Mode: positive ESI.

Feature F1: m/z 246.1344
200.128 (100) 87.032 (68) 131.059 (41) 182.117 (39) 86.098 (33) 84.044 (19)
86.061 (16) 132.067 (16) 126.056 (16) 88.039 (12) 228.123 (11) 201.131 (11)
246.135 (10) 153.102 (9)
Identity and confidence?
Composition C11H20NO5+; not identified further. It comes off at 56 s.
Fragment ions: 84.044 C4H6NO+ loss of C7H14O4 | 86.061 C4H8NO+ loss of C7H12O4 | 86.098 C5H12N+ loss of C6H8O5 | 88.039 C3H6NO2+ loss of C8H14O3 | 126.056 C6H8NO2+ loss of C5H12O3 | 132.067 C5H10NO3+ loss of C6H10O2 | 182.117 C10H16NO2+ loss of CH2O2 + H2O | 200.128 C10H18NO3+ loss of CH2O2 | 228.123 C11H18NO4+ loss of H2O | 246.135 C11H20NO5+ (precursor)

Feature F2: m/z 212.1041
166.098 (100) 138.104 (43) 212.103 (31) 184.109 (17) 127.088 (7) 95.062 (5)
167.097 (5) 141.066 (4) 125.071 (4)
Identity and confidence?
Likely formula C9H13N3O3 ([M+H]+, ion C9H14N3O3+). It comes off at 58 s.
Fragment ions: 95.062 C5H7N2+ loss of C4H7NO3 | 125.071 C6H9N2O+ loss of C3H5NO2 | 127.088 C6H11N2O+ loss of C3H3NO2 | 138.104 C7H12N3+ loss of C2H2O3 | 141.066 C6H9N2O2+ loss of C3H5NO | 166.098 C8H12N3O+ loss of CH2O2 | 184.109 C8H14N3O2+ loss of CO | 212.103 C9H14N3O3+ (precursor)

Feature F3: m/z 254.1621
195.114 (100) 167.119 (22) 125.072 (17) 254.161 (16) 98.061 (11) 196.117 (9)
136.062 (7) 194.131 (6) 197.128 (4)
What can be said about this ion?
Composition C11H20N5O2+; not identified further. It comes off at 63 s.
Fragment ions: 98.061 C5H8NO+ loss of C6H12N4O | 125.072 C6H9N2O+ loss of C5H11N3O | 136.062 C5H6N5+ loss of C6H14O2 | 167.119 C9H15N2O+ loss of C2H5N3O | 194.131 C10H16N3O+ loss of CH4N2O | 195.114 C10H15N2O2+ loss of CH5N3 | 254.161 C11H20N5O2+ (precursor)

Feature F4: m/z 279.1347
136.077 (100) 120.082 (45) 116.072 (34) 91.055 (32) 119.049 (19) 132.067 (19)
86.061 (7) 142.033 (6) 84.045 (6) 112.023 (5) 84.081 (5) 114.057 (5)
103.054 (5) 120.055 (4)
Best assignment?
Composition C14H19N2O4+; not identified further. It comes off at 107 s.
Fragment ions: 84.045 C4H6NO+ loss of C10H13NO3 | 84.081 C5H10N+ loss of C9H9NO4 | 86.061 C4H8NO+ loss of C10H11NO3 | 91.055 C7H7+ loss of C7H12N2O4 | 103.054 C8H7+ loss of C6H12N2O4 | 114.057 C5H8NO2+ loss of C9H11NO2 | 116.072 C5H10NO2+ loss of C9H9NO2 | 119.049 C8H7O+ loss of C6H12N2O3 | 120.082 C8H10N+ loss of C6H9NO4 | 136.077 C8H10NO+ loss of C6H9NO3

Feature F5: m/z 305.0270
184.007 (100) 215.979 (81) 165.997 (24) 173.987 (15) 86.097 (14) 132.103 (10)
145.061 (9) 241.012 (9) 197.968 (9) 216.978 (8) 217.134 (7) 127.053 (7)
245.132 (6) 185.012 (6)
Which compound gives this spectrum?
Likely formula C10H12N2O5S2 ([M+H]+, ion C10H13N2O5S2+). Class: Carboxylic acids and derivatives. It comes off at 126 s.
Structure candidates for C10H12N2O5S2 [M+H]+, most likely first: NC(CSCCC(=O)c1nc(C(=O)O)cs1)C(=O)O (in silico) (22%) | not listed (78%)
Fragment ions: 145.061 C5H9N2O3+ loss of C5H4O2S2 | 165.997 C7H4NO2S+ loss of C3H9NO3S | 173.987 C5H4NO4S+ loss of C5H9NOS | 184.007 C7H6NO3S+ loss of C3H7NO2S | 197.968 C7H4NO2S2+ loss of C3H9NO3 | 215.979 C7H6NO3S2+ loss of C3H7NO2 | 241.012 C9H9N2O2S2+ loss of CH2O2 + H2O

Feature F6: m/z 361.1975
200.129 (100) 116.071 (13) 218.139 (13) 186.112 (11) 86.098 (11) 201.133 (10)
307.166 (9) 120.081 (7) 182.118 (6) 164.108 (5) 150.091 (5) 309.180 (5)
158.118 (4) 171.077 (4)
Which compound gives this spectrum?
Composition C16H29N2O7+; not identified further. It comes off at 140 s.
Fragment ions: 86.098 C5H12N+ | 116.071 C5H10NO2+ | 120.081 C8H10N+ | 150.091 C9H12NO+ | 158.118 C8H16NO2+ | 164.108 C10H14NO+ loss of C6H15NO6 | 171.077 C7H11N2O3+ loss of C9H18O4 | 182.118 C10H16NO2+ loss of C6H13NO5 | 186.112 C9H16NO3+ loss of C7H13NO4 | 200.129 C10H18NO3+ loss of C6H11NO4 | 218.139 C10H20NO4+ loss of C6H9NO3 | 307.166 C16H23N2O4+ loss of 3 H2O

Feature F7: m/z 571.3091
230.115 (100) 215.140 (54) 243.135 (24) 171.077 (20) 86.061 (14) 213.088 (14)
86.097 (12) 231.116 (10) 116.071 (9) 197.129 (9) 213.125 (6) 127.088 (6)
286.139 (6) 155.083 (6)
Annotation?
Likely formula C25H42N6O9 ([M+H]+, ion C25H43N6O9+). It comes off at 142 s.
Structure candidates for C25H42N6O9 [M+H]+, most likely first: CCC(C)C(NC(=O)C(N)CCC(=O)O)C(=O)NC(C(=O)N1CCCC1C(=O)NC(CC(N)=O)C(=O)O)C(C)C (49%) | not listed (51%)
Fragment ions: 86.061 C4H8NO+ | 86.097 C5H12N+ | 116.071 C5H10NO2+ | 127.088 C6H11N2O+ | 155.083 C7H11N2O2+ | 171.077 C7H11N2O3+ | 197.129 C10H17N2O2+ | 213.125 C10H17N2O3+ | 215.140 C10H19N2O3+ | 230.115 C9H16N3O4+

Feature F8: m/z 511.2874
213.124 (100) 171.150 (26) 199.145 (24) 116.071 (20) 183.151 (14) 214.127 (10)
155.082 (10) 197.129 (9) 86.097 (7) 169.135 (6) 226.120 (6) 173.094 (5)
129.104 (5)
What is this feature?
Likely formula C23H38N6O7 ([M+H]+, ion C23H39N6O7+). It comes off at 145 s.
Fragment ions: 86.097 C5H12N+ | 116.071 C5H10NO2+ | 129.104 C6H13N2O+ | 155.082 C7H11N2O2+ | 169.135 C9H17N2O+ | 171.150 C9H19N2O+ | 173.094 C7H13N2O3+ | 183.151 C10H19N2O+ | 197.129 C10H17N2O2+ | 199.145 C10H19N2O2+ | 213.124 C10H17N2O3+ | 226.120 C10H16N3O3+

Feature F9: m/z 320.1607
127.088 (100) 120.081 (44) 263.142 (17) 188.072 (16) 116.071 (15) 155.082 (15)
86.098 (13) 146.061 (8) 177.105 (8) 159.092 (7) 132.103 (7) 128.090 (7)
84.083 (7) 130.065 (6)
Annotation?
Likely formula C16H21N3O4 ([M+H]+, ion C16H22N3O4+). It comes off at 146 s.
Structure candidates for C16H21N3O4 [M+H]+, most likely first: Gly-Phe-Pro, NCC(=O)NC(Cc1ccccc1)C(=O)N1CCCC1C(=O)O (11%) | Gly-Pro-Phe, NCC(=O)N1CCCC1C(=O)NC(Cc1ccccc1)C(=O)O (5%) | not listed (84%)
Fragment ions: 116.071 C5H10NO2+ | 120.081 C8H10N+ | 127.088 C6H11N2O+ loss of C10H11NO3 | 130.065 C9H8N+ loss of C7H14N2O4 | 132.103 C6H14NO2+ loss of C10H8N2O2 | 146.061 C9H8NO+ loss of C7H14N2O3 | 155.082 C7H11N2O2+ loss of C9H11NO2 | 159.092 C10H11N2+ loss of C6H11NO4 | 188.072 C11H10NO2+ loss of C5H12N2O2 | 263.142 C14H19N2O3+ loss of C2H3NO

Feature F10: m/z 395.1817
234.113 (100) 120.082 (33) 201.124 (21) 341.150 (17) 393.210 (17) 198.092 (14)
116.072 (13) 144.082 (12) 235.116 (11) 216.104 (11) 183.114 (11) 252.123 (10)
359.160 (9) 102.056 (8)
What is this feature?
Likely formula C19H26N2O7 ([M+H]+, ion C19H27N2O7+). It comes off at 149 s.
Fragment ions: 102.056 C4H8NO2+ | 116.072 C5H10NO2+ | 120.082 C8H10N+ | 144.082 C10H10N+ | 183.114 C9H15N2O2+ | 198.092 C13H12NO+ loss of C6H15NO6 | 201.124 C9H17N2O3+ loss of C10H10O4 | 216.104 C13H14NO2+ loss of C6H13NO5 | 234.113 C13H16NO3+ loss of C6H11NO4 | 252.123 C13H18NO4+ loss of C6H9NO3 | 341.150 C19H21N2O4+ loss of 3 H2O | 359.160 C19H23N2O5+ loss of 2 H2O

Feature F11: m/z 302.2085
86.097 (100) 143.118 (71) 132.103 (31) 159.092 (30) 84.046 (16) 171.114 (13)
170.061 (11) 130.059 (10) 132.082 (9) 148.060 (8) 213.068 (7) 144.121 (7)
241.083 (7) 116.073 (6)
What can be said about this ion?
Likely formula C14H27N3O4 ([M+H]+, ion C14H28N3O4+). It comes off at 151 s.
Structure candidates for C14H27N3O4 [M+H]+, most likely first: Gly-Ile-Ile, CCC(C)C(NC(=O)C(NC(=O)CN)C(C)CC)C(=O)O (14%) | not listed (86%)
Fragment ions: 86.097 C5H12N+ | 132.082 C9H10N+ loss of C5H18N2O4 | 132.103 C6H14NO2+ loss of C8H14N2O2 | 143.118 C7H15N2O+ loss of C7H13NO3 | 148.060 C5H10NO4+ loss of C9H18N2 | 159.092 C10H11N2+ loss of C4H17NO4 | 171.114 C8H15N2O2+ loss of C6H13NO2

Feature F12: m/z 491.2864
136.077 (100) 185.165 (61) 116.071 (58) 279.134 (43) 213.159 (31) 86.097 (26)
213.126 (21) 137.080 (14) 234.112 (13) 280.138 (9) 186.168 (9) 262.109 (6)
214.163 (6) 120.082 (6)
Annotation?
Likely formula C25H38N4O6 ([M+H]+, ion C25H39N4O6+). It comes off at 152 s.
Structure candidates for C25H38N4O6 [M+H]+, most likely first: CC(C)CC(N)C(=O)NC(C(=O)NC(Cc1ccc(O)cc1)C(=O)N1CCCC1C(=O)O)C(C)C (in silico) (8%) | CCC(C)C(N)C(=O)NC(C(=O)NC(Cc1ccc(O)cc1)C(=O)N1CCCC1C(=O)O)C(C)C (in silico) (3%) | not listed (89%)
Fragment ions: 86.097 C5H12N+ | 116.071 C5H10NO2+ | 120.082 C8H10N+ | 136.077 C8H10NO+ | 185.165 C10H21N2O+ | 213.126 C10H17N2O3+ | 213.159 C11H21N2O2+ | 262.109 C14H16NO4+ | 279.134 C14H19N2O4+

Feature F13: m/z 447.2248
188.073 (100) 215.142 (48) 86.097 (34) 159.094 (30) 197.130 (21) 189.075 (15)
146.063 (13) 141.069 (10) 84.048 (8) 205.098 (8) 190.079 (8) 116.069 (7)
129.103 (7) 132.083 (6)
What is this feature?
Likely formula C22H30N4O6 ([M+H]+, ion C22H31N4O6+). It comes off at 161 s.
Structure candidates for C22H30N4O6 [M+H]+, most likely first: CC(C)CC(NC(=O)C(N)CCC(=O)O)C(=O)NC(Cc1c[nH]c2ccccc12)C(=O)O (44%) | CCC(C)C(NC(=O)C(N)CCC(=O)O)C(=O)NC(Cc1c[nH]c2ccccc12)C(=O)O (8%) | not listed (48%)
Fragment ions: 86.097 C5H12N+ | 129.103 C6H13N2O+ | 132.083 C9H10N+ | 188.073 C11H10NO2+ | 197.130 C10H17N2O2+ | 205.098 C11H13N2O2+ | 215.142 C13H17N3+•

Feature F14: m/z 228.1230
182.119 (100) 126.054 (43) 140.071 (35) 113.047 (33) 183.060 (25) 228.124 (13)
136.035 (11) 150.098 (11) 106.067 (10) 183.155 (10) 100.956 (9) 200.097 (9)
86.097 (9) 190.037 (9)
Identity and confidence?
Composition C11H18NO4+; not identified further. It comes off at 163 s.
Fragment ions: 86.097 C5H12N+ loss of C6H6O4 | 106.067 C7H8N+ loss of C4H10O4 | 126.054 C6H8NO2+ loss of C5H10O2 | 140.071 C7H10NO2+ loss of C4H8O2 | 182.119 C10H16NO2+ loss of CH2O2 | 228.124 C11H18NO4+ (precursor)

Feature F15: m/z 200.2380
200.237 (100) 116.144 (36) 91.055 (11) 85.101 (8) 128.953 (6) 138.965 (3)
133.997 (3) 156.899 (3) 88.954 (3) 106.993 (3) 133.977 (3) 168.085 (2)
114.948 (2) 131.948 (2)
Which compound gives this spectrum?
Composition C13H30N+; not identified further. It comes off at 230 s.
Fragment ions: 85.101 C6H13+ loss of C7H17N | 116.144 C7H18N+ loss of C6H12 | 200.237 C13H30N+ (precursor)

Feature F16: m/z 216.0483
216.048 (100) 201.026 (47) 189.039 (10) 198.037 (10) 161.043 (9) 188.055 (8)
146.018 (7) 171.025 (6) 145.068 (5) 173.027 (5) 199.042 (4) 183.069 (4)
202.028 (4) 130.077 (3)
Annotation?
Likely formula C12H9NOS ([M+H]+, ion C12H10NOS+). It comes off at 262 s.
Fragment ions: 161.043 C10H9S+ loss of C2HNO | 188.055 C11H10NS+ loss of CO | 189.039 C11H9OS+ loss of HCN | 198.037 C12H8NS+ loss of H2O | 201.026 C11H7NOS+• | 216.048 C12H10NOS+ (precursor)

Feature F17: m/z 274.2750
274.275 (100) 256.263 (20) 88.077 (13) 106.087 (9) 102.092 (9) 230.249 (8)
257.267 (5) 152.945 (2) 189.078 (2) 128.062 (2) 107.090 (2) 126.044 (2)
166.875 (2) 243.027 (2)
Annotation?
Composition C16H36NO2+; not identified further. It comes off at 262 s.
Structure candidates, most likely first: Lauryldiethanolamine, CCCCCCCCCCCCN(CCO)CCO as [M+H]+ (35%) | Palmitic acid, CCCCCCCCCCCCCCCC(=O)O as [M+NH4]+ (24%) | not listed (41%)
Fragment ions: 88.077 C4H10NO+ loss of C12H26O | 102.092 C5H12NO+ loss of C11H24O | 106.087 C4H12NO2+ loss of C12H24 | 230.249 C14H32NO+ loss of C2H4O | 256.263 C16H34NO+ loss of H2O | 274.275 C16H36NO2+ (precursor)

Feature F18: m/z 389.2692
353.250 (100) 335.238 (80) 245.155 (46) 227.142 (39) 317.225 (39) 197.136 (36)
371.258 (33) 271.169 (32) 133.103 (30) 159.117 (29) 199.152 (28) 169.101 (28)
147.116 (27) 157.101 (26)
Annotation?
Composition C24H37O4+; not identified further. Class: Steroids and steroid derivatives. It comes off at 266 s.
Fragment ions: 147.116 C11H15+ | 157.101 C12H13+ | 159.117 C12H15+ | 169.101 C13H13+ | 227.142 C16H19O+ loss of C8H18O3 | 245.155 C16H21O2+ loss of C8H16O2 | 271.169 C18H23O2+ loss of C6H14O2 | 335.238 C24H31O+ loss of 3 H2O | 353.250 C24H33O2+ loss of 2 H2O | 371.258 C24H35O3+ loss of H2O

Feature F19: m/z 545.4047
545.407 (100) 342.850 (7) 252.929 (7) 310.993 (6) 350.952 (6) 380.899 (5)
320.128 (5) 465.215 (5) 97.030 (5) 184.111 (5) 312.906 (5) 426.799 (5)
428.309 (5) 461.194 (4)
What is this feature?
Unassigned. It comes off at 317 s.

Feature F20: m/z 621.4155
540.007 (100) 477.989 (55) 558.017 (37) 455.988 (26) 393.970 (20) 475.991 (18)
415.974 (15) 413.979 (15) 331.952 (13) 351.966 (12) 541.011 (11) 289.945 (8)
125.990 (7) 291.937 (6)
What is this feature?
Unassigned. It comes off at 323 s.

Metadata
Organism or sample type: Bacteroides eggerthii
MS platform: maXis
Medium: fecal culture medium with bile salts
Material: bacterial culture
Strain: Bacteroides eggerthii 1_2_48FAA
Method: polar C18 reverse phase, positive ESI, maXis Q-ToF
Extract: methanol
Time: 72 h anaerobic incubation
Data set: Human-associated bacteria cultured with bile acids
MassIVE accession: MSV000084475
